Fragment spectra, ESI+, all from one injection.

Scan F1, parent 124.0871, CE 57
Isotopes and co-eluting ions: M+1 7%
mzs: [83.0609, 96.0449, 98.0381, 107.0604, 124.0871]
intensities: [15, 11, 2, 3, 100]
label: ["C4H7N2+", null, null, "C6H7N2+", "C6H10N3+ (precursor)"]
Result: Composition C6H10N3+; not identified further. tR 3.8 min.

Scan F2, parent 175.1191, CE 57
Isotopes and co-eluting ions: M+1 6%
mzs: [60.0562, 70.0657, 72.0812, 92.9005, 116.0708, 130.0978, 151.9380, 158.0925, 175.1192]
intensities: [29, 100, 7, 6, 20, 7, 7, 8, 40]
label: [null, "C4H8N+", "C4H10N+", null, "C5H10NO2+ from *CCCC(N)C(=O)O", "C5H12N3O+", null, "C6H12N3O2+", "C6H15N4O2+ (precursor)"]
Result: Neutral formula C6H14N4O2 ([M+H]+); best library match Arginine, SMILES N=C(N)NCCCC(N)C(=O)O. Class: Organic acids and derivatives > Carboxylic acids and derivatives. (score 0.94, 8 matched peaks). tR 3.7 min.

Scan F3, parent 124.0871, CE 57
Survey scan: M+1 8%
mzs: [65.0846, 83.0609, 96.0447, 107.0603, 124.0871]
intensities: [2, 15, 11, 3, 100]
label: [null, "C4H7N2+", null, "C6H7N2+", "C6H10N3+ (precursor)"]
Result: Composition C6H10N3+; not identified further. tR 3.7 min.

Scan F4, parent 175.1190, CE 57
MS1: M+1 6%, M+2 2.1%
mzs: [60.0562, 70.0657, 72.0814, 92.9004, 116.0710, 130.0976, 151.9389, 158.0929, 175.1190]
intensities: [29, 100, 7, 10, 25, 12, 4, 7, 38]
label: [null, "C4H8N+", "C4H10N+", null, "C5H10NO2+ from *CCCC(N)C(=O)O", "C5H12N3O+", null, "C6H12N3O2+", "C6H15N4O2+ (precursor)"]
Result: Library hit: Arginine; C6H14N4O2; [M+H]+; NC(=N)NCCCC(N)C(=O)O. Isomers are not excluded. Class: Organic acids and derivatives > Carboxylic acids and derivatives. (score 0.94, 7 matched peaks). tR 3.7 min.

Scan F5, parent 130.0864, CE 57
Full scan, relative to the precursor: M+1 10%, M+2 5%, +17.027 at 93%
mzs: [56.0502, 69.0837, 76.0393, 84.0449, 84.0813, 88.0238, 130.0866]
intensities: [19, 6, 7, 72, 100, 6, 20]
label: ["C3H6N+", null, "C2H6NO2+", "C4H6NO+", "C5H10N+", null, "C6H12NO2+ (precursor)"]
Result: Composition C6H12NO2+; not identified further. Likely class: Carboxylic acids and derivatives. tR 3.8 min.

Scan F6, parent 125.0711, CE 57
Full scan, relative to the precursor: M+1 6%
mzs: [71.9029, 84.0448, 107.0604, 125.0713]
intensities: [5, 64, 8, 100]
label: [null, "C4H6NO+", "C6H7N2+", "C6H9N2O+ (precursor)"]
Result: Composition C6H9N2O+; not identified further. tR 3.8 min.

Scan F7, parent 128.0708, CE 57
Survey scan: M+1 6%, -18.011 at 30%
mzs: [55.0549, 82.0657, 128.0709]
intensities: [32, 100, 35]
label: ["C4H7+", "C5H8N+", "C6H10NO2+ (precursor)"]
Result: Composition C6H10NO2+; not identified further. tR 3.6 min.
Ranked candidates: O=C(O)C1=NCCCC1 as [M+H]+: 31%; Isoguvacine, O=C(O)C1=CCNCC1 as [M+H]+: 7%; O=C(O)C1CCC(O)CN1 as [M+H-H2O]+: 4%; 4-Methylene-proline, C=C1CNC(C(=O)O)C1 as [M+H]+: 4%; something else: 54%

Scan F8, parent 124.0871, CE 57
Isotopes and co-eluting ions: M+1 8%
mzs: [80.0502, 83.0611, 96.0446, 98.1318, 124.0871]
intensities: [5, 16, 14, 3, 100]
label: ["C5H6N+", "C4H7N2+", null, null, "C6H10N3+ (precursor)"]
Result: Composition C6H10N3+; not identified further. tR 3.6 min.

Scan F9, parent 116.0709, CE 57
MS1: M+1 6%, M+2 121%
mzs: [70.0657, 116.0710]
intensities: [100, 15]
label: ["C4H8N+", "C5H10NO2+ (precursor)"]
Result: Composition C5H10NO2+; not identified further. Likely class: Carboxylic acids and derivatives. May be an in-source fragment. tR 3.6 min.

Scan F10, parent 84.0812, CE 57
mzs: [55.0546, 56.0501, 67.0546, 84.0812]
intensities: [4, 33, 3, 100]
label: ["C4H7+", "C3H6N+", "C5H7+", "C5H10N+ (precursor)"]
Result: Composition C5H10N+; not identified further. tR 3.6 min.
Ranked candidates: Prolinol, OCC1CCCN1 as [M+H-H2O]+: 16%; piperidin-3-ol, OC1CCCNC1 as [M+H-H2O]+: 10%; Tetrahydropyridine, C1=CNCCC1 as [M+H]+: 5%; something else: 69%

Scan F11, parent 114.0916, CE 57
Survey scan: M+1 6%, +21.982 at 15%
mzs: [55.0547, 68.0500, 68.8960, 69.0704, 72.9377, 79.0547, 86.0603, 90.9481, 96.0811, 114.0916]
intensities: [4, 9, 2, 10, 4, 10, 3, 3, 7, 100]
label: ["C4H7+", "C4H6N+", null, "C5H9+", null, "C6H7+", "C4H8NO+", null, "C6H10N+", "C6H12NO+ (precursor)"]
Result: Composition C6H12NO+; not identified further. tR 3.8 min.

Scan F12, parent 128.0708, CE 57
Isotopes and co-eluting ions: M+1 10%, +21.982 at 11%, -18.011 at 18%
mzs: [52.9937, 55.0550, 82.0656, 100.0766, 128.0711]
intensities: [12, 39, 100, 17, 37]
label: [null, "C4H7+", "C5H8N+", "C5H10NO+", "C6H10NO2+ (precursor)"]
Result: Composition C6H10NO2+; not identified further. tR 3.7 min.
Ranked candidates: O=C(O)C1=NCCCC1 as [M+H]+: 31%; Isoguvacine, O=C(O)C1=CCNCC1 as [M+H]+: 7%; O=C(O)C1CCC(O)CN1 as [M+H-H2O]+: 4%; 4-Methylene-proline, C=C1CNC(C(=O)O)C1 as [M+H]+: 4%; something else: 54%

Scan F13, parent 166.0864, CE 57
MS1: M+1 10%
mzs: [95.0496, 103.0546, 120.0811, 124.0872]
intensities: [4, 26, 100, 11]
label: ["C6H7O+", "C8H7+", "C8H10N+", null]
Result: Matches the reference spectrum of Phenylalanine. Formula C9H11NO2, ion [M+H]+, structure NC(Cc1ccccc1)C(=O)O. Stereochemistry is not determined. Class: Organic acids and derivatives / Carboxylic acids and derivatives. tR 3.7 min.

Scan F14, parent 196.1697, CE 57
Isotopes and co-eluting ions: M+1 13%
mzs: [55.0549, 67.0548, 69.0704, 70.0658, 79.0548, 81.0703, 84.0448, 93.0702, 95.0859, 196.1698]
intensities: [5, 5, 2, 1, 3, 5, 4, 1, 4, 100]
label: ["C4H7+", "C5H7+", "C5H9+", "C4H8N+", "C6H7+", "C6H9+", "C4H6NO+", "C7H9+", "C7H11+", "C12H22NO+ (precursor)"]
Result: C12H22NO+; most likely C12H21NO as [M+H]+. No structure assigned. tR 3.6 min.
Ranked candidates for C12H21NO [M+H]+: 5-[(E)-oct-1-enyl]pyrrolidin-2-one, CCCCCCC=CC1CCC(=O)N1: 16%; something else: 84%

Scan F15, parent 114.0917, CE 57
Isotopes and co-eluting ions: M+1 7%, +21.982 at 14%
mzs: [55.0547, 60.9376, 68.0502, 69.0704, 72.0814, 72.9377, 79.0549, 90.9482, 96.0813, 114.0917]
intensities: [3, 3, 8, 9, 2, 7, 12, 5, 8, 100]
label: ["C4H7+", null, "C4H6N+", "C5H9+", "C4H10N+", null, "C6H7+", null, "C6H10N+", "C6H12NO+ (precursor)"]
Result: Composition C6H12NO+; not identified further. tR 3.5 min.

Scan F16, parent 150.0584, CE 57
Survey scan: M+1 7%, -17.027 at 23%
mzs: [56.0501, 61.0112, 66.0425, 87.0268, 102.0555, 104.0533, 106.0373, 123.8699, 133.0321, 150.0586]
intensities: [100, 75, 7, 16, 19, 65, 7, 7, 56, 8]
label: ["C3H6N+", "C2H5S+", null, "C4H7S+", "C4H8NO2+", "C4H10NS+", null, null, "C5H9O2S+", "C5H12NO2S+ (precursor)"]
Result: Methionine, C5H11NO2S, [M+H]+, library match (level 2). SMILES CSCCC(N)C(=O)O. Belongs to Carboxylic acids and derivatives. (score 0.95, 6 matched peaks). tR 3.6 min.

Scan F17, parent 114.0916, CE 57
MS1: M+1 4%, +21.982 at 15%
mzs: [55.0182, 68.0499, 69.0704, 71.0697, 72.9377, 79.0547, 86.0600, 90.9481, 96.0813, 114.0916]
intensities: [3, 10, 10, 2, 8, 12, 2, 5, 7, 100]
label: ["C3H3O+", "C4H6N+", "C5H9+", null, null, "C6H7+", "C4H8NO+", null, "C6H10N+", "C6H12NO+ (precursor)"]
Result: Composition C6H12NO+; not identified further. tR 3.6 min.

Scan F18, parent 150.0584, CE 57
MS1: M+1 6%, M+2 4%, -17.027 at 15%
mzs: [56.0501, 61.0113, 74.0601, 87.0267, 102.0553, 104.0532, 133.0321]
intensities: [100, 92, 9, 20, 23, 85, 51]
label: ["C3H6N+", "C2H5S+", "C3H8NO+", "C4H7S+", "C4H8NO2+", "C4H10NS+", "C5H9O2S+"]
Result: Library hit: Methionine; C5H11NO2S; [M+H]+; CSCCC(N)C(=O)O. Regioisomers cannot be ruled out by MS2. Compound class: Carboxylic acids and derivatives. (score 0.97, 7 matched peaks). tR 3.8 min.

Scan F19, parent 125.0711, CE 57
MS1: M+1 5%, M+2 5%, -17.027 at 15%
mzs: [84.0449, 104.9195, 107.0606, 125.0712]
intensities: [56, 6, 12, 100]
label: ["C4H6NO+", null, "C6H7N2+", "C6H9N2O+ (precursor)"]
Result: Composition C6H9N2O+; not identified further. tR 3.6 min.

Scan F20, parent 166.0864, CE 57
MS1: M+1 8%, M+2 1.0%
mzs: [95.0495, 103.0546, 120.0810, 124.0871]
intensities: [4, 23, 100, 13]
label: [null, "C8H7+", "C8H10N+", null]
Result: Phenylalanine, C9H11NO2, [M+H]+, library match (level 2). SMILES NC(Cc1ccccc1)C(=O)O A positional isomer or stereoisomer could give the same spectrum. Class: Organic acids and derivatives > Carboxylic acids and derivatives. tR 3.7 min.

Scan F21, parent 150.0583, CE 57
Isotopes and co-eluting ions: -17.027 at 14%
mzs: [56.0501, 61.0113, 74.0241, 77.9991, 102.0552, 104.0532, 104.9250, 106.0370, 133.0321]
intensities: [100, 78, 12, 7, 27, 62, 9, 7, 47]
label: ["C3H6N+", "C2H5S+", null, null, "C4H8NO2+", "C4H10NS+", null, null, "C5H9O2S+"]
Result: Putatively Methionine (C5H11NO2S, [M+H]+): C(CC(N)C(=O)O)SC Regioisomers cannot be ruled out by MS2. Belongs to Organic acids and derivatives / Carboxylic acids and derivatives. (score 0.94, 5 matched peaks). tR 3.7 min.

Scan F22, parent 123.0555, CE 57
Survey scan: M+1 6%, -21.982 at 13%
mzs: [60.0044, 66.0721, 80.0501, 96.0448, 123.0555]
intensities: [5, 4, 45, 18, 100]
label: [null, null, "C5H6N+", "C5H6NO+", "C6H7N2O+ (precursor)"]
Result: C6H7N2O+; most likely C6H6N2O as [M+H]+. No structure assigned. tR 3.6 min.
Ranked candidates for C6H6N2O [M+H]+: Nicotinamide, NC(=O)c1cccnc1: 30%; Isonicotinamide, NC(=O)c1ccncc1: 30%; something else: 40%

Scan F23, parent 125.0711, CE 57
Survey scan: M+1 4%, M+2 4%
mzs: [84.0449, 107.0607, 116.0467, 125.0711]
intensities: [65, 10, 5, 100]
label: ["C4H6NO+", "C6H7N2+", null, "C6H9N2O+ (precursor)"]
Result: Composition C6H9N2O+; not identified further. tR 3.7 min.

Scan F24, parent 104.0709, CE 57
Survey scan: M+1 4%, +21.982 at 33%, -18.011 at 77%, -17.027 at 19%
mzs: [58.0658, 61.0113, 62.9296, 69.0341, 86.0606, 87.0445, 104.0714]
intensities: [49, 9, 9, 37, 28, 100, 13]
label: ["C3H8N+", null, null, "C4H5O+", "C4H8NO+", "C4H7O2+", "C4H10NO2+ (precursor)"]
Result: C4H10NO2+; most likely C4H9NO2 as [M+H]+. No structure assigned. tR 3.6 min.
Ranked candidates for C4H9NO2 [M+H]+: gamma-Aminobutyric acid, NCCCC(=O)O: 44%; something else: 56%

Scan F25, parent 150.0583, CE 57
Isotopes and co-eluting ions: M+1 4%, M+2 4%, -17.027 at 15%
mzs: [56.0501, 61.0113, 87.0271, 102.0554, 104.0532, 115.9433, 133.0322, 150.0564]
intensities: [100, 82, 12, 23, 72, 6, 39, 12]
label: ["C3H6N+", "C2H5S+", "C4H7S+", "C4H8NO2+", "C4H10NS+", null, "C5H9O2S+", null]
Result: Putatively Methionine (C5H11NO2S, [M+H]+): CSCCC(N)C(=O)O. (Organic acids and derivatives > Carboxylic acids and derivatives). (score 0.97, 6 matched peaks). tR 3.6 min.

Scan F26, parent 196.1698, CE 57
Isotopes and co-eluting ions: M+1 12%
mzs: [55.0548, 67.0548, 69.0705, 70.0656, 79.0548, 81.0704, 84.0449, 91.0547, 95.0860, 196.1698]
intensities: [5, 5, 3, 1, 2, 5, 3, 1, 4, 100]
label: ["C4H7+", "C5H7+", "C5H9+", "C4H8N+", "C6H7+", "C6H9+", "C4H6NO+", "C7H7+", "C7H11+", "C12H22NO+ (precursor)"]
Result: C12H22NO+; most likely C12H21NO as [M+H]+. No structure assigned. tR 3.6 min.
Ranked candidates for C12H21NO [M+H]+: 5-[(E)-oct-1-enyl]pyrrolidin-2-one, CCCCCCC=CC1CCC(=O)N1: 17%; something else: 83%

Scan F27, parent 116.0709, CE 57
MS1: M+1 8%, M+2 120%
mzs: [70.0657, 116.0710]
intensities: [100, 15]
label: ["C4H8N+", "C5H10NO2+ (precursor)"]
Result: Composition C5H10NO2+; not identified further. Likely class: Carboxylic acids and derivatives. May be an in-source fragment. tR 3.7 min.

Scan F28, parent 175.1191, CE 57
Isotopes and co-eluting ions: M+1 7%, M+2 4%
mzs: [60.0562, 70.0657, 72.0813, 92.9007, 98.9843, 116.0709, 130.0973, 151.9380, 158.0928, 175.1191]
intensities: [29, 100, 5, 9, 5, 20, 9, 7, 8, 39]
label: [null, "C4H8N+", "C4H10N+", null, null, "C5H10NO2+ from *CCCC(N)C(=O)O", "C5H12N3O+", null, "C6H12N3O2+", "C6H15N4O2+ (precursor)"]
Result: Neutral formula C6H14N4O2 ([M+H]+); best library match Arginine, SMILES N=C(N)NCCCC(N)C(=O)O. Stereochemistry is not determined. Compound class: Carboxylic acids and derivatives. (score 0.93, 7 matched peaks). tR 3.6 min.

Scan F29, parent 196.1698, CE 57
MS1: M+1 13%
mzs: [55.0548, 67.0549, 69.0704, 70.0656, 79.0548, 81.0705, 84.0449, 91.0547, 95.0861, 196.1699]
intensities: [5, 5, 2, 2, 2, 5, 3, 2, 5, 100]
label: ["C4H7+", "C5H7+", "C5H9+", "C4H8N+", "C6H7+", "C6H9+", "C4H6NO+", "C7H7+", "C7H11+", "C12H22NO+ (precursor)"]
Result: C12H22NO+; most likely C12H21NO as [M+H]+. No structure assigned. tR 3.7 min.
Ranked candidates for C12H21NO [M+H]+: 5-[(E)-oct-1-enyl]pyrrolidin-2-one, CCCCCCC=CC1CCC(=O)N1: 16%; something else: 84%

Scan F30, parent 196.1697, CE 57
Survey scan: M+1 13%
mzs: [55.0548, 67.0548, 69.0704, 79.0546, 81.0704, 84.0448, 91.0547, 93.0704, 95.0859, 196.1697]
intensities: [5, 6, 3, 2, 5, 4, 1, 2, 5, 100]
label: ["C4H7+", "C5H7+", "C5H9+", "C6H7+", "C6H9+", "C4H6NO+", "C7H7+", "C7H9+", "C7H11+", "C12H22NO+ (precursor)"]
Result: C12H22NO+; most likely C12H21NO as [M+H]+. No structure assigned. tR 3.8 min.
Ranked candidates for C12H21NO [M+H]+: 5-[(E)-oct-1-enyl]pyrrolidin-2-one, CCCCCCC=CC1CCC(=O)N1: 16%; something else: 84%

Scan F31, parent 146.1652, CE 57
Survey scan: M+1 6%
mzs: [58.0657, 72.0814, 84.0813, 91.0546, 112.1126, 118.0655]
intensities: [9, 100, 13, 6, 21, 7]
label: ["C3H8N+", "C4H10N+ from *CCCCN", null, null, null, null]
Result: [M+H]+ of C7H19N3: spermidine, NCCCCNCCCN. Likely class: Organonitrogen compounds. tR 3.6 min.
Ranked candidates for C7H19N3 [M+H]+: spermidine, NCCCCNCCCN: 93%; something else: 7%

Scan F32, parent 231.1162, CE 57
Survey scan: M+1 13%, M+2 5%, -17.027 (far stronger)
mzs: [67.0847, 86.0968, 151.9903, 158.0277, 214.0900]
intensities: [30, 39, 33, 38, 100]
label: [null, "C5H12N+", null, "C6H8NO2S+", "C10H16NO2S+"]
Result: Tentative composition C10H19N2O2S+. tR 3.8 min.

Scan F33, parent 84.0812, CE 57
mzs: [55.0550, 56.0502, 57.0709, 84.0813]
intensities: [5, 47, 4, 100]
label: ["C4H7+", "C3H6N+", "C4H9+", "C5H10N+ (precursor)"]
Result: Composition C5H10N+; not identified further. tR 3.8 min.
Ranked candidates: Prolinol, OCC1CCCN1 as [M+H-H2O]+: 16%; piperidin-3-ol, OC1CCCNC1 as [M+H-H2O]+: 10%; Tetrahydropyridine, C1=CNCCC1 as [M+H]+: 5%; something else: 69%

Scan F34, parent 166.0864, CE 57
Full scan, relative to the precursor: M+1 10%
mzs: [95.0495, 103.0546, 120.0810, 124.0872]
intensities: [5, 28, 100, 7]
label: ["C6H7O+", "C8H7+", "C8H10N+", null]
Result: Neutral formula C9H11NO2 ([M+H]+); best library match Phenylalanine, SMILES OC(=O)C(N)Cc1ccccc1. Compound class: Organic acids and derivatives / Carboxylic acids and derivatives. tR 3.6 min.

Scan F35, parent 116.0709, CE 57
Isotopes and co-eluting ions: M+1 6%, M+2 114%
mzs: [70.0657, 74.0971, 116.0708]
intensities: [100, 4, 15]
label: ["C4H8N+", null, "C5H10NO2+ (precursor)"]
Result: Composition C5H10NO2+; not identified further. Likely class: Carboxylic acids and derivatives. May be an in-source fragment. tR 3.8 min.

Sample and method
Mass spectrometer: Thermo Q Exactive HF hybrid Orbitrap
Dose: 20 µM
Medium: Brain Heart Infusion
Run type: medium control
Material: bacterial growth medium
Treatment: Piroxicam
Sample metadata: sample source: bacterial growth media
Project: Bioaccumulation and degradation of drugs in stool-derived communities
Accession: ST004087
